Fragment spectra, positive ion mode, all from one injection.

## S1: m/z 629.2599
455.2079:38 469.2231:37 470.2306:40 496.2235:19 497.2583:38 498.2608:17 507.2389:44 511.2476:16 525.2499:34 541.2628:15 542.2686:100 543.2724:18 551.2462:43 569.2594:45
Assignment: Not annotated. RT 18.3 min.

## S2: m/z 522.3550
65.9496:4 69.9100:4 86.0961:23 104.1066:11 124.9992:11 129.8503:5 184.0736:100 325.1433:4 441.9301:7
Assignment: LPC 18:1, C26H52NO7P, [M+H]+; lysophosphatidylcholine by its class-specific fragments. RT 18.3 min.
Fragment ions: 184.0736 C5H15NO4P+; 124.9992 C2H6O4P+; 104.1066 C5H14NO+; 86.0961 C5H12N+

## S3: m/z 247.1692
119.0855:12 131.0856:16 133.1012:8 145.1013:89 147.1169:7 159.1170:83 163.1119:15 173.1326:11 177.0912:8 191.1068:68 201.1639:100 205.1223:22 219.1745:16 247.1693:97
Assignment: Ion formula C16H23O2+; adduct and structure open. RT 18.5 min.
Fragment ions: 247.1693 C16H23O2+ (precursor); 219.1745 C15H23O+; 205.1223 C13H17O2+; 201.1639 C15H21+; 191.1068 C12H15O2+; 177.0912 C11H13O2+; 173.1326 C13H17+; 163.1119 C11H15O+; 159.1170 C12H15+; 147.1169 C11H15+; 145.1013 C11H13+; 133.1012 C10H13+; 131.0856 C10H11+; 119.0855 C9H11+

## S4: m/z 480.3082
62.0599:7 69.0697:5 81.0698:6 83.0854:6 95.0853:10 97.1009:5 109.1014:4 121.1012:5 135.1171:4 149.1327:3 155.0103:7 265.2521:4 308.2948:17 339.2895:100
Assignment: [M+H]+ of LPE 18:1, C23H46NO7P (rule-based lipid annotation). Double-bond position and branching are not determined. RT 18.5 min.
Fragment ions: 339.2895 C21H39O3+; 308.2948 C20H38NO+; 265.2521 C18H33O+; 155.0103 C3H8O5P+; 135.1171 C10H15+; 121.1012 C9H13+; 109.1014 C8H13+; 97.1009 C7H13+; 95.0853 C7H11+; 83.0854 C6H11+; 81.0698 C6H9+; 69.0697 C5H9+; 62.0599 C2H8NO+

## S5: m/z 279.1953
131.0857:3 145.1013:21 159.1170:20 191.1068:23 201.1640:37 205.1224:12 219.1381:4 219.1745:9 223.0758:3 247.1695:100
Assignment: Ion formula C17H27O3+; adduct and structure open. RT 18.5 min.
Fragment ions: 247.1695 C16H23O2+; 219.1745 C15H23O+; 219.1381 C14H19O2+; 205.1224 C13H17O2+; 201.1640 C15H21+; 191.1068 C12H15O2+; 159.1170 C12H15+; 145.1013 C11H13+

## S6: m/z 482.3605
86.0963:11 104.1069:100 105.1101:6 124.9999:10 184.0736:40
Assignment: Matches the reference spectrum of LPC O-16:0: C24H52NO6P, ion [M+H]+. (ether lysophosphatidylcholine). RT 18.5 min.
Fragment ions: 184.0736 C5H15NO4P+; 124.9999 C2H6O4P+; 104.1069 C5H14NO+; 86.0963 C5H12N+

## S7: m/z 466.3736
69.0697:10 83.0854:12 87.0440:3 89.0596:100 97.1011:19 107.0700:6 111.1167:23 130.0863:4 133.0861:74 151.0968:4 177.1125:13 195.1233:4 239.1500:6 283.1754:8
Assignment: C24H52NO7+; most likely C24H48O7 as [M+NH4]+. No structure assigned. Likely class: Organooxygen compounds. RT 18.5 min.
Fragment ions: 283.1754 C12H27O7+; 195.1233 C8H19O5+; 151.0968 C6H15O4+; 111.1167 C8H15+; 107.0700 C4H11O3+; 97.1011 C7H13+; 83.0854 C6H11+; 69.0697 C5H9+
Possible structures for C24H48O7 [M+NH4]+ (probability): CCCCCCCCCCC=COCCOCCOCCOCCOCCOCCO (in silico) 8%; OCCOCCOCCOCCOCCOCCOC1CCCCCCCCCCC1 (in silico) 5%; none of these 87%

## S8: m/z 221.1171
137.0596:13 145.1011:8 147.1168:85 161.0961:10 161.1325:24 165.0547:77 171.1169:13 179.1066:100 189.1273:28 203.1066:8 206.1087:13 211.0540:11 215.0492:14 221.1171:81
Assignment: Ion formula C13H17O3+; adduct and structure open. RT 18.7 min.
Fragment ions: 221.1171 C13H17O3+ (precursor); 203.1066 C13H15O2+; 179.1066 C11H15O2+; 165.0547 C9H9O3+; 161.0961 C11H13O+; 147.1168 C11H15+; 145.1011 C11H13+; 137.0596 C8H9O2+

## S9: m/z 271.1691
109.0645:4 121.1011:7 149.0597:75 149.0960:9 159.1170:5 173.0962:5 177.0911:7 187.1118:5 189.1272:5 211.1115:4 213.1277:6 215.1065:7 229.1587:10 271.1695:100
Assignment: Ion formula C18H23O2+; adduct and structure open. RT 18.7 min.
Fragment ions: 271.1695 C18H23O2+ (precursor); 229.1587 C16H21O+; 215.1065 C14H15O2+; 213.1277 C15H17O+; 211.1115 C15H15O+; 189.1272 C13H17O+; 187.1118 C13H15O+; 177.0911 C11H13O2+; 173.0962 C12H13O+; 159.1170 C12H15+; 149.0960 C10H13O+; 149.0597 C9H9O2+; 121.1011 C9H13+; 109.0645 C7H9O+

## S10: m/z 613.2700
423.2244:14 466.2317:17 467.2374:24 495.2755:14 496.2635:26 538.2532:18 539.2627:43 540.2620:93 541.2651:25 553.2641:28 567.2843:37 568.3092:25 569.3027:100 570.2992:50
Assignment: No annotation. RT 18.8 min.

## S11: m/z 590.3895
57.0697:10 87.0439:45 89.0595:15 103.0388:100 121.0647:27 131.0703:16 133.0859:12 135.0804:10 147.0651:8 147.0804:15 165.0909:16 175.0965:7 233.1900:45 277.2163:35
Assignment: C30H56NO10+; most likely C30H52O10 as [M+NH4]+. No structure assigned. Likely class: Benzene and substituted derivatives. RT 18.8 min.
Fragment ions: 277.2163 C18H29O2+; 233.1900 C16H25O+; 175.0965 C8H15O4+; 165.0909 C10H13O2+; 147.0804 C10H11O+; 147.0651 C6H11O4+; 135.0804 C9H11O+; 133.0859 C6H13O3+; 131.0703 C6H11O3+; 121.0647 C8H9O+; 103.0388 C4H7O3+; 89.0595 C4H9O2+; 87.0439 C4H7O2+; 57.0697 C4H9+
Possible structures for C30H52O10 [M+NH4]+ (probability): CC(C)(C)CC(C)(C)c1ccc(OCCOCCOCCOCCOCCOCCOCCOCC(=O)O)cc1 (in silico) 18%; CCCCCCCCc1ccc(OCCOCCOCCOCCOCCOCCOCCOCC(=O)O)cc1 7%; none of these 75%

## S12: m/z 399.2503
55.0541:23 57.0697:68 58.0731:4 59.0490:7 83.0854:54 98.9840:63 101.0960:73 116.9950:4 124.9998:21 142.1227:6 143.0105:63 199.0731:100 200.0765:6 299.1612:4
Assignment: Level 2: Tri(butoxyethyl)phosphate | C18H39O7P | [M+H]+ | CCCCOCCOP(=O)(OCCOCCCC)OCCOCCCC. (Organic phosphoric acids and derivatives). RT 18.9 min.
Fragment ions: 299.1612 C12H28O6P+; 199.0731 C6H16O5P+; 143.0105 C2H8O5P+; 124.9998 C2H6O4P+; 101.0960 C6H13O+; 98.9840 H4O4P+; 83.0854 C6H11+; 59.0490 C3H7O+; 57.0697 C4H9+; 55.0541 C4H7+

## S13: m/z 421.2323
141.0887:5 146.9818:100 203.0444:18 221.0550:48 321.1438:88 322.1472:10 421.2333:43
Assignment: C18H39NaO7P+; most likely C18H39O7P as [M+Na]+. No structure assigned. Likely class: Organic phosphoric acids and derivatives. RT 18.9 min.
Fragment ions: 421.2333 C18H39NaO7P+ (precursor); 321.1438 C12H27NaO6P+; 221.0550 C6H15NaO5P+; 203.0444 C6H13NaO4P+; 146.9818 C2H5NaO4P+; 141.0887 C6H14NaO2+
Possible structures for C18H39O7P [M+Na]+ (probability): Tri(butoxyethyl)phosphate, CCCCOCCOP(=O)(OCCOCCCC)OCCOCCCC 17%; none of these 83%

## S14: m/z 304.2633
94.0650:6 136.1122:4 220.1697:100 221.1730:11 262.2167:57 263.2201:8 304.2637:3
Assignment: C20H34NO+; most likely C20H33NO as [M+H]+. No structure assigned. Likely class: Benzene and substituted derivatives. RT 19.4 min.
Fragment ions: 304.2637 C20H34NO+ (precursor); 262.2167 C17H28NO+; 220.1697 C14H22NO+; 136.1122 C9H14N+; 94.0650 C6H8N+
Possible structures for C20H33NO [M+H]+ (probability): CCCCCCCC(=O)Nc1c(C(C)C)cccc1C(C)C (in silico) 16%; none of these 84%

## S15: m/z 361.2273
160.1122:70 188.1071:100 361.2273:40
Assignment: C24H29N2O+; most likely C24H28N2O as [M+H]+. No structure assigned. RT 19.4 min.
Fragment ions: 361.2273 C24H29N2O+ (precursor); 188.1071 C12H14NO+; 160.1122 C11H14N+
Possible structures for C24H28N2O [M+H]+ (probability): CN1C(=CC2C(=O)C(C)(C)c3ccccc3N2C)C(C)(C)c2ccccc21 26%; CN1C2=CC3(OC2C(C)(C)c2ccccc21)N(C)c1ccccc1C3(C)C 11%; CN(C)c1ccc(C=C2CCCC(=Cc3ccc(N(C)C)cc3)C2=O)cc1 5%; none of these 58%

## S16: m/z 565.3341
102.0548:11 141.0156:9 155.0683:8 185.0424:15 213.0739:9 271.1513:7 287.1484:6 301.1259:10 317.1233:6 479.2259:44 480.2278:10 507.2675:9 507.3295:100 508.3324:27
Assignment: C29H50NaO9+; most likely C29H50O9 as [M+Na]+. No structure assigned. Likely class: Benzene and substituted derivatives. RT 19.4 min.
Fragment ions: 507.3295 C27H48NaO7+; 479.2259 C23H36NaO9+; 317.1233 C14H21O8+; 301.1259 C12H22NaO7+; 287.1484 C14H23O6+; 271.1513 C12H24NaO5+; 213.0739 C8H14NaO5+; 185.0424 C6H10NaO5+; 155.0683 C6H12NaO3+; 141.0156 C4H6NaO4+
Possible structures for C29H50O9 [M+Na]+ (probability): CCCCCCC(C)(C)c1ccc(OCCOCCOCCOCCOCCOCCOCC(=O)O)cc1 (in silico) 9%; CCC(C)CCC(CC)c1ccc(OCCOCCOCCOCCOCCOCCOCC(=O)O)cc1 5%; none of these 86%

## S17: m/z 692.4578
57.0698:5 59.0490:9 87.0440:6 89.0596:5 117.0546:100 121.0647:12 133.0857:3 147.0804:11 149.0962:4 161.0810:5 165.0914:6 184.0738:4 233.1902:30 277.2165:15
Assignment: C35H66NO12+; most likely C35H62O12 as [M+NH4]+. No structure assigned. Likely class: Benzene and substituted derivatives. RT 19.5 min.
Fragment ions: 277.2165 C18H29O2+; 233.1902 C16H25O+; 165.0914 C10H13O2+; 161.0810 C7H13O4+; 149.0962 C10H13O+; 147.0804 C10H11O+; 121.0647 C8H9O+; 117.0546 C5H9O3+; 89.0596 C4H9O2+; 87.0440 C4H7O2+; 59.0490 C3H7O+; 57.0698 C4H9+
Possible structures for C35H62O12 [M+NH4]+ (probability): COC(=O)COCCOCCOCCOCCOCCOCCOCCOCCOCCOc1ccc(C(C)(C)CC(C)(C)C)cc1 (in silico) 20%; CCCCCCCCc1ccc(OCCOCCOCCOCCOCCOCCOCCOCCOCCOCC(=O)OC)cc1 6%; none of these 74%

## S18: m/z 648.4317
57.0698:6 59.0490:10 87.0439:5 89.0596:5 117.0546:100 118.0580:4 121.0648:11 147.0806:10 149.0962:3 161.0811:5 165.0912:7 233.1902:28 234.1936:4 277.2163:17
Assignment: C33H62NO11+; most likely C33H58O11 as [M+NH4]+. No structure assigned. Likely class: Benzene and substituted derivatives. RT 19.6 min.
Fragment ions: 277.2163 C18H29O2+; 233.1902 C16H25O+; 165.0912 C10H13O2+; 161.0811 C7H13O4+; 147.0806 C10H11O+; 121.0648 C8H9O+; 117.0546 C5H9O3+; 89.0596 C4H9O2+; 87.0439 C4H7O2+; 59.0490 C3H7O+; 57.0698 C4H9+
Possible structures for C33H58O11 [M+NH4]+ (probability): COC(=O)COCCOCCOCCOCCOCCOCCOCCOCCOc1ccc(C(C)(C)CC(C)(C)C)cc1 (in silico) 19%; CCCCCCCCc1ccc(OCCOCCOCCOCCOCCOCCOCCOCCOCC(=O)OC)cc1 4%; none of these 77%

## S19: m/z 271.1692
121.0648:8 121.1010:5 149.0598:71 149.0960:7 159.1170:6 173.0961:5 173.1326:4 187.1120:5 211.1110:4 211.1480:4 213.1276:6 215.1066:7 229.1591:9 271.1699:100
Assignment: Ion formula C18H23O2+; adduct and structure open. RT 19.6 min.
Fragment ions: 271.1699 C18H23O2+ (precursor); 229.1591 C16H21O+; 215.1066 C14H15O2+; 213.1276 C15H17O+; 211.1480 C16H19+; 211.1110 C15H15O+; 187.1120 C13H15O+; 173.1326 C13H17+; 173.0961 C12H13O+; 159.1170 C12H15+; 149.0960 C10H13O+; 149.0598 C9H9O2+; 121.1010 C9H13+; 121.0648 C8H9O+

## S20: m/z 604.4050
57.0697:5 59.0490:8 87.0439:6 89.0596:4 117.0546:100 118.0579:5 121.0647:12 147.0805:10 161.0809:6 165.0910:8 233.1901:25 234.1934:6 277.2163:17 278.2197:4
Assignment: C31H58NO10+; most likely C31H54O10 as [M+NH4]+. No structure assigned. Likely class: Benzene and substituted derivatives. RT 19.6 min.
Fragment ions: 277.2163 C18H29O2+; 233.1901 C16H25O+; 165.0910 C10H13O2+; 161.0809 C7H13O4+; 147.0805 C10H11O+; 121.0647 C8H9O+; 117.0546 C5H9O3+; 87.0439 C4H7O2+; 59.0490 C3H7O+; 57.0697 C4H9+
Possible structures for C31H54O10 [M+NH4]+ (probability): COC(=O)COCCOCCOCCOCCOCCOCCOCCOc1ccc(C(C)(C)CC(C)(C)C)cc1 (in silico) 17%; CCCCCCCCc1ccc(OCCOCCOCCOCCOCCOCCOCCOCC(=O)OC)cc1 10%; none of these 73%

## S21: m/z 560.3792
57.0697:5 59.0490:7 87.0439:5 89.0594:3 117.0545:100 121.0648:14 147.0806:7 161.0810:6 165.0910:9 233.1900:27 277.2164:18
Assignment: C29H54NO9+; most likely C29H50O9 as [M+NH4]+. No structure assigned. Likely class: Benzene and substituted derivatives. RT 19.7 min.
Fragment ions: 277.2164 C18H29O2+; 233.1900 C16H25O+; 165.0910 C10H13O2+; 161.0810 C7H13O4+; 147.0806 C10H11O+; 121.0648 C8H9O+; 117.0545 C5H9O3+; 87.0439 C4H7O2+; 59.0490 C3H7O+; 57.0697 C4H9+
Possible structures for C29H50O9 [M+NH4]+ (probability): COC(=O)COCCOCCOCCOCCOCCOCCOc1ccc(C(C)(C)CC(C)(C)C)cc1 (in silico) 22%; CCCCCCCCc1ccc(OCCOCCOCCOCCOCCOCCOCC(=O)OC)cc1 4%; none of these 74%

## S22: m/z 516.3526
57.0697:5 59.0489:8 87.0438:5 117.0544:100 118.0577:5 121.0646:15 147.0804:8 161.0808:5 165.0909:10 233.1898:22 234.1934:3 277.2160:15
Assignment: C27H50NO8+; most likely C27H46O8 as [M+NH4]+. No structure assigned. Likely class: Benzene and substituted derivatives. RT 19.7 min.
Fragment ions: 277.2160 C18H29O2+; 233.1898 C16H25O+; 165.0909 C10H13O2+; 161.0808 C7H13O4+; 147.0804 C10H11O+; 121.0646 C8H9O+; 117.0544 C5H9O3+; 87.0438 C4H7O2+; 59.0489 C3H7O+; 57.0697 C4H9+
Possible structures for C27H46O8 [M+NH4]+ (probability): COC(=O)COCCOCCOCCOCCOCCOc1ccc(C(C)(C)CC(C)(C)C)cc1 (in silico) 23%; none of these 77%

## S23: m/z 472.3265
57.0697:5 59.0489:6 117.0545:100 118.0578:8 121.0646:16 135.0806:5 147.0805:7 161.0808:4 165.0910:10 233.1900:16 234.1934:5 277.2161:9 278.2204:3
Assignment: C25H46NO7+; most likely C25H42O7 as [M+NH4]+. No structure assigned. Likely class: Benzene and substituted derivatives. RT 19.8 min.
Fragment ions: 277.2161 C18H29O2+; 233.1900 C16H25O+; 165.0910 C10H13O2+; 161.0808 C7H13O4+; 147.0805 C10H11O+; 135.0806 C9H11O+; 121.0646 C8H9O+; 117.0545 C5H9O3+; 59.0489 C3H7O+; 57.0697 C4H9+
Possible structures for C25H42O7 [M+NH4]+ (probability): COC(=O)COCCOCCOCCOCCOc1ccc(C(C)(C)CC(C)(C)C)cc1 (in silico) 21%; CCCCCCCCc1ccc(OCCOCCOCCOCCOCC(=O)OC)cc1 4%; none of these 75%

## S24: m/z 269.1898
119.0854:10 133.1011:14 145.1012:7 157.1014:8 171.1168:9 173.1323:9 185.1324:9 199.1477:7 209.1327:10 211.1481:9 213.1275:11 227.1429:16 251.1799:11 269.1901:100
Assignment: Ion formula C19H25O+; adduct and structure open. RT 19.8 min.
Fragment ions: 269.1901 C19H25O+ (precursor); 251.1799 C19H23+; 227.1429 C16H19O+; 213.1275 C15H17O+; 211.1481 C16H19+; 209.1327 C16H17+; 199.1477 C15H19+; 185.1324 C14H17+; 173.1323 C13H17+; 171.1168 C13H15+; 157.1014 C12H13+; 145.1012 C11H13+; 133.1011 C10H13+; 119.0854 C9H11+

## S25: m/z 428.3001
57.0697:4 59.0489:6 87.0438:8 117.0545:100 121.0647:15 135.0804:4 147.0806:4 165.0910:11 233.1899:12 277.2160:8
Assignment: C23H42NO6+; most likely C23H38O6 as [M+NH4]+. No structure assigned. Likely class: Benzene and substituted derivatives. RT 19.9 min.
Fragment ions: 277.2160 C18H29O2+; 233.1899 C16H25O+; 165.0910 C10H13O2+; 135.0804 C9H11O+; 121.0647 C8H9O+; 117.0545 C5H9O3+; 87.0438 C4H7O2+; 59.0489 C3H7O+; 57.0697 C4H9+
Possible structures for C23H38O6 [M+NH4]+ (probability): COC(=O)COCCOCCOCCOc1ccc(C(C)(C)CC(C)(C)C)cc1 (in silico) 20%; CCCCCCCCc1ccc(OCCOCCOCCOCC(=O)OC)cc1 4%; none of these 76%

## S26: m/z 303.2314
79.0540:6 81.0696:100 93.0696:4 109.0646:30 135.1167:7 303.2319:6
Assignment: Ion formula C20H31O2+; adduct and structure open. RT 19.9 min.
Fragment ions: 303.2319 C20H31O2+ (precursor); 135.1167 C10H15+; 109.0646 C7H9O+; 81.0696 C6H9+; 79.0540 C6H7+

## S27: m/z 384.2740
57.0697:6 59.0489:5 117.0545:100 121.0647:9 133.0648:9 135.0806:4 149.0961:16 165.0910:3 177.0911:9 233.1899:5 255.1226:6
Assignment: Ion formula C21H38NO5+; adduct and structure open. Likely class: Benzene and substituted derivatives. RT 19.9 min.
Fragment ions: 255.1226 C13H19O5+; 233.1899 C16H25O+; 177.0911 C11H13O2+; 149.0961 C10H13O+; 133.0648 C9H9O+; 121.0647 C8H9O+; 117.0545 C5H9O3+; 59.0489 C3H7O+; 57.0697 C4H9+

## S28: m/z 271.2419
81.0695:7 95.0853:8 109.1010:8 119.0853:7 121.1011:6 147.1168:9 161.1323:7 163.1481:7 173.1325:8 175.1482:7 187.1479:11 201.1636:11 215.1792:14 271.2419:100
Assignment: Ion formula C20H31+; adduct and structure open. RT 20.1 min.
Fragment ions: 271.2419 C20H31+ (precursor); 215.1792 C16H23+; 201.1636 C15H21+; 187.1479 C14H19+; 175.1482 C13H19+; 173.1325 C13H17+; 163.1481 C12H19+; 161.1323 C12H17+; 147.1168 C11H15+; 121.1011 C9H13+; 119.0853 C9H11+; 109.1010 C8H13+; 95.0853 C7H11+; 81.0695 C6H9+

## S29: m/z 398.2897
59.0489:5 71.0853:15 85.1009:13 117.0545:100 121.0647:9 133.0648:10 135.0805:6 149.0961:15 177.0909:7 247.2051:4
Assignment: C22H40NO5+; most likely C22H36O5 as [M+NH4]+. No structure assigned. RT 20.5 min.
Fragment ions: 247.2051 C17H27O+; 177.0909 C11H13O2+; 149.0961 C10H13O+; 135.0805 C9H11O+; 133.0648 C9H9O+; 121.0647 C8H9O+; 117.0545 C5H9O3+; 85.1009 C6H13+; 71.0853 C5H11+; 59.0489 C3H7O+

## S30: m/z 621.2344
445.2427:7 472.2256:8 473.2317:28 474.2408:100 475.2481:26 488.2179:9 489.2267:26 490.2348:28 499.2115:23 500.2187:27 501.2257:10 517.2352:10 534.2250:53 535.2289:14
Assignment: No confident match or formula. RT 20.8 min.

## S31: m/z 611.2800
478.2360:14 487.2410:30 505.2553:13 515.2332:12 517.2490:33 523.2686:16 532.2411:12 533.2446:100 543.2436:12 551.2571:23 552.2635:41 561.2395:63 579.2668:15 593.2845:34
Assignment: No annotation. RT 20.9 min.

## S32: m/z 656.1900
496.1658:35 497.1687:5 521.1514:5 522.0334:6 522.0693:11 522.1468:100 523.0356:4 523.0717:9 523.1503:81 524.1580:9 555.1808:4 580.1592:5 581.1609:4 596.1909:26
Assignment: Unknown. RT 21.3 min.

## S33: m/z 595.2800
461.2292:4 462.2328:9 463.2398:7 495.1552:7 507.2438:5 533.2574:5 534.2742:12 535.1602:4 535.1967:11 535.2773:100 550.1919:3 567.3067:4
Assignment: No confident match or formula. RT 21.3 min.

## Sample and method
Source given for the study: environmental samples
MS platform: Q Exactive
Preparation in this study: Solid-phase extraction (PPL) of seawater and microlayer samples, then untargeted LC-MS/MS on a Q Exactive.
Sample: material: total organic matter; setting: seaspray mesocosm; extract: solid-phase extraction (PPL)
Study: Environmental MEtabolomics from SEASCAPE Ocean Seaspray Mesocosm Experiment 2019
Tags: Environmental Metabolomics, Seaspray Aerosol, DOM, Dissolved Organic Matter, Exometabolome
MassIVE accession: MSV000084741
